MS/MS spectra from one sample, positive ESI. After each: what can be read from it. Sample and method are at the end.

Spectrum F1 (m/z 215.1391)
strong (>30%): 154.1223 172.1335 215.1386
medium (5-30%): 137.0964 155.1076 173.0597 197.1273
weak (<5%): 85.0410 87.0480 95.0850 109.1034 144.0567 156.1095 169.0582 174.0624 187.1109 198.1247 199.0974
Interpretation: C10H19N2O3+; most likely C10H18N2O3 as [M+H]+. No structure assigned. (p = 0.95). tR 2.4 min.
Possible structures for C10H18N2O3 [M+H]+ (probability): Dethiobiotin, CC1NC(=O)NC1CCCCCC(=O)O: 38% | 2-[1-[(carbamoylamino)methyl]cyclohexyl]acetic acid, NC(=O)NCC1(CC(=O)O)CCCCC1: 16% | other: 46%

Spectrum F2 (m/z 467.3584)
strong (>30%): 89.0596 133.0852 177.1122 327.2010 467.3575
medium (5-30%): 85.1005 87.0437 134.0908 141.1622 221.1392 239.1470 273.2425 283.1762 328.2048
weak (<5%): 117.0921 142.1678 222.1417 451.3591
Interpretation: C24H51O8+; most likely C24H50O8 as [M+H]+. No structure assigned. Class: Organooxygen compounds. (p = 0.91). tR 5.7 min.
Possible structures for C24H50O8 [M+H]+ (probability): CCCCCCCCCCOCCOCCOCCOCCOCCOCCOCCO: 30% | other: 70%

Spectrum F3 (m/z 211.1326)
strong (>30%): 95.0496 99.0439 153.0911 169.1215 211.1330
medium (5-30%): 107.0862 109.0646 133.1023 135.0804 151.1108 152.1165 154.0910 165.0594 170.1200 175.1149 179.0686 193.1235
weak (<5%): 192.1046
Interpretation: C12H19O3+; most likely C12H18O3 as [M+H]+. No structure assigned. (p = 0.93). tR 2.1 min.

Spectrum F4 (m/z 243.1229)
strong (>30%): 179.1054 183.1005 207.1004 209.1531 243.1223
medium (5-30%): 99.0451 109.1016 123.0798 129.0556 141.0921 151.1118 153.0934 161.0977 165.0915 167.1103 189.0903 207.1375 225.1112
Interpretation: Composition C12H19O5+; not identified further. (p = 0.92). tR 2.6 min.
Possible structures for C12H18O5 [M+H]+ (probability): CCCCC1(O)OC(=O)C2=C1CCC(O)C2O: 6% | Acremine Q, CC(C)(O)C1CC2CC(=O)C3(C)OC3C2(O)O1: 5% | other: 89%

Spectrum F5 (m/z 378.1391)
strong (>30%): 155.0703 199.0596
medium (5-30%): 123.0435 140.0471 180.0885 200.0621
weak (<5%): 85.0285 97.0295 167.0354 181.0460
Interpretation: [M+NH4]+ of C15H20O10: Glucosyringic acid, COc1cc(C(=O)O)cc(OC)c1OC1OC(CO)C(O)C(O)C1O, or an isomer much like it. Class: Tannins. (p = 0.92). tR 1.0 min.
Possible structures for C15H20O10 [M+NH4]+ (probability): Glucosyringic acid, COc1cc(C(=O)O)cc(OC)c1OC1OC(CO)C(O)C(O)C1O: 39% | Benzoic acid + 1O, 2MeO, O-Hex, COc1cc(C(=O)OC2OC(CO)C(O)C(O)C2O)cc(OC)c1O: 12% | other: 49%

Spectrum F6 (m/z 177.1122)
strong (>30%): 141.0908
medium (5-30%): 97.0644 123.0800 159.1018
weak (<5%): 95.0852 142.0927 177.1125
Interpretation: C8H17O4+; most likely C8H16O4 as [M+H]+. No structure assigned. (p = 0.98). tR 0.7 min.
Possible structures for C8H16O4 [M+H]+ (probability): CC(O)C1(O)CCC(O)OC1C (in silico): 8% | 2,3-Dihydropyrenophorolic acid, CC(O)CCC(O)CCC(=O)O: 4% | other: 88%

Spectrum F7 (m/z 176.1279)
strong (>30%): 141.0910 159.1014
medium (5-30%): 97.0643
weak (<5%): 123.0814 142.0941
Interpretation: Fragment formulas: 159.1014 C8H15O3+, 141.0910 C8H13O2+, 97.0643 C6H9O+. C8H18NO3+; most likely C8H14O3 as [M+NH4]+. No structure assigned. (p = 0.94). tR 1.0 min.

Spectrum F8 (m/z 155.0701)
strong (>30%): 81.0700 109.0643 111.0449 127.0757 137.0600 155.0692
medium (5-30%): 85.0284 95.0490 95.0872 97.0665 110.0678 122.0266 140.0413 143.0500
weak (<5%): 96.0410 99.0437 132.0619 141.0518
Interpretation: Composition C8H11O3+; not identified further. (p = 1.00). tR 1.1 min.

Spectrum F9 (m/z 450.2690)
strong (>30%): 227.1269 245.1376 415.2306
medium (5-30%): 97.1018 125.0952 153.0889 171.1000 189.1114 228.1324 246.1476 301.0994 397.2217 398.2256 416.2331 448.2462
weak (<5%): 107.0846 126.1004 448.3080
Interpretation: Ion formula probably C21H40NO9+. tR 4.1 min.

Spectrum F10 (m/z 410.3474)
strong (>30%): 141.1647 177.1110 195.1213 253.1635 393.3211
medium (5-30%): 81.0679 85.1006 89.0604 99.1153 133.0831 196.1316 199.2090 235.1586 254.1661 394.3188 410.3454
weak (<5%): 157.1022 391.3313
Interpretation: Composition C21H48NO6+; not identified further. Another ion of the same compound would help confirm this. (p = 0.93). tR 6.1 min.

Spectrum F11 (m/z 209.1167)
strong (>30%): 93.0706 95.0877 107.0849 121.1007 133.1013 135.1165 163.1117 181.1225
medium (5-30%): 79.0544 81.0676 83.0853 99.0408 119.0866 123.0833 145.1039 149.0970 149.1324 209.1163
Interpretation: Assigned ions: 181.1225 C11H17O2+, 163.1117 C11H15O+, 135.1165 C10H15+, 121.1007 C9H13+, 107.0849 C8H11+, 93.0706 C7H9+. Composition C12H17O3+; not identified further. (p = 0.94). tR 3.5 min.

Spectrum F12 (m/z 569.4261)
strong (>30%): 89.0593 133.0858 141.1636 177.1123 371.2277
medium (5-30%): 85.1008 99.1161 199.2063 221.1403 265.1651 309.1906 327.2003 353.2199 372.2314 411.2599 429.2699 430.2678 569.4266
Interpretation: C29H61O10+; most likely C29H60O10 as [M+H]+. No structure assigned. Class: Organooxygen compounds. (p = 0.93). tR 6.1 min.
Possible structures for C29H60O10 [M+H]+ (probability): CCCCCCCCCCOCC(C)OCCOCCOCCOCCOCCOCCOCCOCCO (in silico): 11% | other: 89%

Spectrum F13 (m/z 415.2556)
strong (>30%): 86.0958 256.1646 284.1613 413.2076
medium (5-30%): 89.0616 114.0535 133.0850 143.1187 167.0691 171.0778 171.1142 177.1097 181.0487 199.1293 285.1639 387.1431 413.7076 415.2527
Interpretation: C19H35N4O6+; most likely C19H34N4O6 as [M+H]+. No structure assigned. (p = 0.91). tR 3.1 min.

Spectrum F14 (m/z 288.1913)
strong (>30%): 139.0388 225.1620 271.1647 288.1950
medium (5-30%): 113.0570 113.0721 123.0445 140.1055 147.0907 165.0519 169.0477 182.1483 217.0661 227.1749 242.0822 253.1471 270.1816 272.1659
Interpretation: Composition C13H26N3O4+; not identified further. Class: Carboxylic acids and derivatives. (p = 0.96). tR 1.7 min.

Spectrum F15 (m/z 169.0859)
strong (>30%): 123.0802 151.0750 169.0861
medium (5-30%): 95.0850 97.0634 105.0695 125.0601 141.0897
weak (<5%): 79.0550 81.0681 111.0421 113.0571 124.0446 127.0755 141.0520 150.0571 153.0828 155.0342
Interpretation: Fragments: 151.0750 C9H11O2+, 125.0601 C7H9O2+, 123.0802 C8H11O+. Composition C9H13O3+; not identified further. (p = 0.99). tR 1.9 min.

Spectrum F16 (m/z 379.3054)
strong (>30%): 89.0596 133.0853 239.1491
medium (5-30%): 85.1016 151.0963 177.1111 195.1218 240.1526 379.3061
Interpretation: C20H43O6+; most likely C20H42O6 as [M+H]+. No structure assigned. Class: Organooxygen compounds. (p = 0.97). tR 5.7 min.
Possible structures for C20H42O6 [M+H]+ (probability): 2-[2-[2-[2-(2-decoxyethoxy)ethoxy]ethoxy]ethoxy]ethanol, CCCCCCCCCCOCCOCCOCCOCCOCCO: 43% | CCCCCCCCC(C)OCCOCCOCCOCCOCCO: 17% | CCCCCCC(C)CCOCCOCCOCCOCCOCCO: 4% | other: 36%

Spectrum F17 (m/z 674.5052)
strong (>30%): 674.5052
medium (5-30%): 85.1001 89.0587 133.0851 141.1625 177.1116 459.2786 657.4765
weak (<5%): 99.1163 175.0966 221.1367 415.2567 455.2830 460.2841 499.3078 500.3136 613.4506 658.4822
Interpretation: C33H72NO12+; most likely C33H68O12 as [M+NH4]+. No structure assigned. Class: Organooxygen compounds. (p = 0.93). tR 6.0 min.
Possible structures for C33H68O12 [M+NH4]+ (probability): CCCCCCCCCCOCC(C)OCCOCCOCCOCCOCCOCCOCCOCCOCCOCCO (in silico): 14% | other: 86%

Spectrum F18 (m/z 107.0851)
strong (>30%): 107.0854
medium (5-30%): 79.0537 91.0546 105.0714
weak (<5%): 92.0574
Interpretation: Fragments: 91.0546 C7H7+, 79.0537 C6H7+. Composition C8H11+; not identified further. (p = 1.00). tR 0.9 min.

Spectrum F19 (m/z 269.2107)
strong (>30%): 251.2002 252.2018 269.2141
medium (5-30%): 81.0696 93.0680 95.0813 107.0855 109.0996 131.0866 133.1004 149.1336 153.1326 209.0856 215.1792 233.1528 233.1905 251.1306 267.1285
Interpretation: Composition C16H29O3+; not identified further. (p = 0.97). tR 4.4 min.
